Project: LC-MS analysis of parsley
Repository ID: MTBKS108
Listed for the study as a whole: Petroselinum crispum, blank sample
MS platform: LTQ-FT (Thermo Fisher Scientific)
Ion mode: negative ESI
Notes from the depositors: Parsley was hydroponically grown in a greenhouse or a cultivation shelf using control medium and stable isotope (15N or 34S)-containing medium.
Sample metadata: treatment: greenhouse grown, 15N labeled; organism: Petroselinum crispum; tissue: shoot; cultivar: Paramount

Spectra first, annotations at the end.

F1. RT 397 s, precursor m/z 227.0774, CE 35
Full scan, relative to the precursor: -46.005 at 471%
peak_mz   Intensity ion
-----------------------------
139.974   2.5
181.071   100.0     C6H13O6- loss of CH2O2
183.027   15.9
208.809   42.7
F2. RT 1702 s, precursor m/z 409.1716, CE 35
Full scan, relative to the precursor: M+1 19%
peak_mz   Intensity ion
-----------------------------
143.021   3.5
160.952   5.3
178.917   59.9
363.167   100.0     C16H27O9- loss of CH2O2
F3. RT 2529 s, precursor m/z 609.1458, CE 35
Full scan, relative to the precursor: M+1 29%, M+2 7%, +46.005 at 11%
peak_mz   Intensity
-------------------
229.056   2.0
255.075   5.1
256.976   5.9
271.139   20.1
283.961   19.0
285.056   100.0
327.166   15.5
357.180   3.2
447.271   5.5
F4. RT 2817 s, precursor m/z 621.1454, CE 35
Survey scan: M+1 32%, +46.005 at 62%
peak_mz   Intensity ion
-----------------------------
285.082   100.0     C9H17O10-
471.223   5.9
489.080   7.0
561.151   8.3
579.161   9.4
F5. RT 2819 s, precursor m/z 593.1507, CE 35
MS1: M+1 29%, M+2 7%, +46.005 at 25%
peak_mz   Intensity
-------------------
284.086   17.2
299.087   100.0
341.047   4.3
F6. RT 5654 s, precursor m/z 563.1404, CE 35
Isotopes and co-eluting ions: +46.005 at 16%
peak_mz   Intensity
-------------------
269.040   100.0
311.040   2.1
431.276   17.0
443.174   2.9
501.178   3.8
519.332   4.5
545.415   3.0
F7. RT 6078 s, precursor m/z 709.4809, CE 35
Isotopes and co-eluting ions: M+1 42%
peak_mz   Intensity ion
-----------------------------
279.233   100.0     C18H31O2-
280.268   20.1
447.267   9.7       C26H40O4P-
448.328   2.6
691.488   3.3

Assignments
F1 (227.0774): Ion formula C7H15O8-; adduct and structure open.
F2 (409.1716): Ion formula C17H29O11-; adduct and structure open.
F3 (609.1458): Ion formula C27H29O16-; adduct and structure open.
Candidates for C27H30O16 [M-H]-, with the chance of each: Cyanidin-3,5-di-O-glucoside, [O-]c1cc(-c2[o+]c3cc(O)cc(OC4OC(CO)C(O)C(O)C4O)c3cc2OC2OC(CO)C(O)C(O)C2O)ccc1O: 0.13; RUTIN, CC1OC(OCC2OC(Oc3c(-c4ccc(O)c(O)c4)oc4cc(O)cc(O)c4c3=O)C(O)C(O)C2O)C(O)C(O)C1O: 0.04; not listed: 0.83
F4 (621.1454): Ion formula C28H29O16-; adduct and structure open.
F5 (593.1507): Ion formula C27H29O15-; adduct and structure open.
F6 (563.1404): Ion C26H27O14-, likely [M-H]- of C26H28O14; structure open.
Candidates for C26H28O14 [M-H]-, with the chance of each: Apiin, O=c1cc(-c2ccc(O)cc2)oc2cc(OC3OC(CO)C(O)C(O)C3OC3OCC(O)(CO)C3O)cc(O)c12: 0.28; Ambocin, O=c1c(-c2ccc(O)cc2)coc2cc(OC3OC(COC4OCC(O)(CO)C4O)C(O)C(O)C3O)cc(O)c12: 0.05; not listed: 0.67
F7 (709.4809): Ion C40H70O8P-, likely [M-H]- of C40H71O8P; structure open.
